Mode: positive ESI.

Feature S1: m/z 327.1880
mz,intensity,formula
70.065,27,C4H8N+
81.069,4,C6H9+
85.101,4,
86.096,25,C5H12N+
112.086,5,
116.070,100,C5H10NO2+
130.097,6,
158.092,10,
175.119,12,
181.076,6,
184.133,15,C10H18NO2+
199.086,6,
Call: Ion C16H27N2O5+, likely [M+H]+ of C16H26N2O5; structure open. Likely class: Carboxylic acids and derivatives. (p = 0.97). Retention 445 s.

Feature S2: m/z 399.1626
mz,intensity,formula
70.065,4,
86.096,3,
91.054,4,
119.048,38,C8H7O+
167.060,36,C11H7N2+
168.063,4,
181.077,3,
185.071,28,C11H9N2O+
186.074,4,
195.055,16,C12H7N2O+
213.065,18,C12H9N2O2+
214.068,3,
248.118,16,C16H14N3+
266.128,100,C16H16N3O+
267.132,17,
294.123,28,C17H16N3O2+
295.125,4,
399.164,11,C20H23N4O5+ (precursor)
Call: Ion C20H23N4O5+, likely [M+H]+ of C20H22N4O5; structure open. (p = 0.97). Retention 493 s.
Possible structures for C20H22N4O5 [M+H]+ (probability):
  CC(C)C(NC(=O)c1cc2c(cn1)[nH]c1ccccc12)C(=O)NC(CO)C(=O)O (in silico): 20%
  none of these: 80%

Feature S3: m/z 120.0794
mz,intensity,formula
77.038,17,C6H5+
91.054,19,C7H7+
103.054,34,C8H7+
104.056,5,
120.080,100,C8H10N+ (precursor)
Call: The ion is C8H10N+. May be an in-source fragment. (p = 1.00). Retention 679 s.

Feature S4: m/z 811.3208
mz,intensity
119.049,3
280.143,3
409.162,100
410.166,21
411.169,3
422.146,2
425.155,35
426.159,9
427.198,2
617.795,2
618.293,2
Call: Not annotated. Retention 550 s.

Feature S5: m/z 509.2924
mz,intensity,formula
70.065,100,C4H8N+
71.068,6,
86.096,8,C5H12N+
116.070,22,C5H10NO2+
156.102,16,C8H14NO2+
227.116,4,C14H15N2O+
229.154,12,C11H21N2O3+
281.149,72,C14H21N2O4+
282.154,11,
326.205,12,C16H28N3O4+
366.239,6,
394.234,28,
Call: Ion C25H41N4O7+, likely [M+H]+ of C25H40N4O7; structure open. (p = 0.91). Retention 454 s.

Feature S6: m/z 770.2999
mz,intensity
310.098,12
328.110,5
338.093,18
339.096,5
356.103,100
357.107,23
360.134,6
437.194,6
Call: No annotation. Retention 614 s.

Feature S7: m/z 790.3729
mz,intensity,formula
105.069,69,C8H9+
106.073,6,
119.049,2,
121.064,30,C8H9O+
122.067,3,
129.054,6,C6H9O3+
147.064,8,C6H11O4+
166.039,5,
226.067,10,
267.123,10,C14H19O5+
268.125,2,
286.096,12,
387.179,43,C22H27O6+
388.184,9,
404.206,19,C22H30NO6+
405.209,4,
406.153,14,
406.654,5,
409.162,100,C24H25O6+
599.240,3,
Call: Ion C44H56NO12+, likely [2M+NH4]+ of C22H26O6; structure open. Another ion of the same compound would help confirm this. (p = 0.92). Retention 547 s.

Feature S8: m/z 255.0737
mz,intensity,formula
154.065,17,C11H8N+
155.065,2,
181.076,100,C12H9N2+
182.061,7,
182.079,13,
209.071,56,C13H9N2O+
210.074,9,
227.082,40,
228.086,7,
237.065,42,C14H9N2O2+
238.068,6,
255.077,36,C14H11N2O3+ (precursor)
Call: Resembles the [M+H]+ spectrum of 3-(9H-pyrido(3,4-b)indol-1-yl)propanoic acid (O=C(O)CCc1nccc2c1[nH]c1ccccc12, m/z 241.0972); the precursor differs by +O -H2. Ion C14H11N2O3+, neutral C14H10N2O3. The link is tentative. Retention 444 s.

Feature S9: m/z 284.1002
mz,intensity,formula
91.053,5,C7H7+
119.049,46,C8H7O+
120.052,5,
140.048,5,C10H6N+
167.060,100,C11H7N2+
168.063,17,
185.071,49,C11H9N2O+
186.075,5,
195.055,9,C12H7N2O+
213.066,8,C12H9N2O2+
238.097,26,C14H12N3O+
239.099,5,
284.103,53,C15H14N3O3+ (precursor)
Call: Ion C15H14N3O3+, likely [M+H]+ of C15H13N3O3; structure open. Likely class: Indoles and derivatives. (p = 0.98). Retention 472 s.
Possible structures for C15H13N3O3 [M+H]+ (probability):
  2-(9H-pyrido[3,4-b]indole-3-carbonylamino)propanoic acid, CC(NC(=O)c1cc2c(cn1)[nH]c1ccccc12)C(=O)O: 51%
  CC(NC(=O)c1nccc2c1[nH]c1ccccc12)C(=O)O (in silico): 8%
  none of these: 41%

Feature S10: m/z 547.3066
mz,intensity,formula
70.065,20,C4H8N+
84.080,4,
86.096,20,C5H12N+
136.075,7,C8H10NO+
178.084,5,
229.154,100,C11H21N2O3+
230.157,16,
319.164,4,C17H23N2O4+
Call: Ion C28H43N4O7+, likely [M+H]+ of C28H42N4O7; structure open. (p = 0.98). Retention 403 s.

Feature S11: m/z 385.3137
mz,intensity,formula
70.065,9,C4H8N+
112.086,12,C5H10N3+
116.071,18,C5H10NO2+
119.049,16,C8H7O+
130.097,6,C5H12N3O+
158.092,17,C6H12N3O2+
175.119,11,C6H15N4O2+
326.268,5,C19H36NO3+
385.316,100,C20H41N4O3+ (precursor)
Call: Ion C20H41N4O3+, likely [M+H]+ of C20H40N4O3; structure open. Likely class: Carboxylic acids and derivatives. (p = 0.98). Retention 618 s.
Possible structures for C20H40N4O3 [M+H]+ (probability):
  C14:0 N-Acyl Arginine, CCCCCCCCCCCCCC(=O)NC(CCCN=C(N)N)C(=O)O: 17%
  none of these: 83%

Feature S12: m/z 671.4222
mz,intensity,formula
136.076,52,C8H10NO+
137.078,7,
165.054,30,C9H9O3+
166.058,4,
182.081,100,C9H12NO3+
183.083,9,
258.090,3,
336.218,73,
337.222,13,
Call: The ion is C38H59N2O8+. Likely class: Carboxylic acids and derivatives. (p = 1.00). Retention 584 s.

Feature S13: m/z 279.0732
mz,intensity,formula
130.065,5,
149.023,8,C8H5O3+
205.076,100,C14H9N2+
206.079,14,
233.071,52,C15H9N2O+
234.075,9,
251.081,13,C15H11N2O2+
261.065,33,C16H9N2O2+
262.068,5,
279.077,56,C16H11N2O3+ (precursor)
Call: Ion C16H11N2O3+, likely [M+H]+ of C16H10N2O3; structure open. (p = 0.99). Retention 451 s.
Possible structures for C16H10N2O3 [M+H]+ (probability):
  1-(furan-3-yl)-9H-pyrido[3,4-b]indole-3-carboxylic acid, O=C(O)c1cc2c([nH]c3ccccc32)c(-c2ccoc2)n1: 34%
  Dehydroxymethylflazine, O=C(O)c1cc2c([nH]c3ccccc32)c(-c2ccco2)n1: 8%
  11-oxo-5,10-dihydroindolo[3,2-b]quinoline-9-carboxylic acid, O=C(O)c1cccc2c1[nH]c1c(=O)c3ccccc3[nH]c12: 5%
  O=C(O)c1ccnc2cc(-c3cc4ccccc4o3)[nH]c12: 4%
  none of these: 49%

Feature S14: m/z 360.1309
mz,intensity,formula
136.075,9,C8H10NO+
165.054,4,
167.061,100,C11H7N2+
168.063,10,
182.081,8,C9H12NO3+
185.071,70,C11H9N2O+
186.074,10,
195.054,13,C12H7N2O+
213.065,12,C12H9N2O2+
314.128,28,C20H16N3O+
360.134,79,C21H18N3O3+ (precursor)
Call: The ion is C21H18N3O3+. Likely class: Carboxylic acids and derivatives. (p = 1.00). Retention 619 s.

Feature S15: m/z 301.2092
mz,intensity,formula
81.070,5,C6H9+
83.060,11,C4H7N2+
84.044,47,C4H6NO+
95.086,6,C7H11+
101.071,8,C4H9N2O+
129.066,35,C5H9N2O2+
130.049,100,C5H8NO3+
131.051,6,
147.076,38,C5H11N2O3+
155.143,8,C10H19O+
172.169,10,C10H22NO+
301.211,7,C15H29N2O4+ (precursor)
Call: Gln-C10:0, C15H28N2O4, [M+H]+, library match (level 2). SMILES CCCCCCCCCC(=O)NC(CCC(N)=O)C(=O)O. Retention 485 s.

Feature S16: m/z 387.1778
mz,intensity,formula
83.049,5,C5H7O+
91.055,6,C7H7+
95.049,6,C6H7O+
105.070,11,C8H9+
113.059,7,C6H9O2+
119.049,100,C8H7O+
120.053,9,
131.070,5,C6H11O3+
267.124,16,
Call: Ion C22H27O6+, likely [M+H]+ of C22H26O6; structure open. (p = 0.94). Retention 615 s.
Possible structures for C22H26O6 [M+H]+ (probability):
  Cc1ccc(C2OC3COC(c4ccc(C)cc4)OC3C(C(O)CO)O2)cc1: 30%
  Cc1ccc(C2OCC(C(O)C(O)C3COC(c4ccc(C)cc4)O3)O2)cc1: 4%
  none of these: 66%

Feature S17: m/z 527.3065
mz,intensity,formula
99.080,7,C6H11O+
120.080,65,C8H10N+
121.084,6,
166.086,100,C9H12NO2+
167.089,11,
218.152,4,
264.159,83,C15H22NO3+
265.162,9,
Call: The ion is C30H43N2O6+. Likely class: Carboxylic acids and derivatives. (p = 0.96). Retention 480 s.

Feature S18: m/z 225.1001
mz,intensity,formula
91.054,13,C7H7+
167.060,5,C11H7N2+
169.075,27,C11H9N2+
206.083,65,C14H10N2+•
207.091,52,C14H11N2+
208.095,7,
225.102,100,C14H13N2O+ (precursor)
Call: The ion is C14H13N2O+. (p = 1.00). Retention 534 s.

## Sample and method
Acquired on: impact
Time: 48 h
Treatment: untreated control
Run type: medium control
Medium: LB
Extract: ethyl acetate
Study: Burkholderia trimethoprim LB
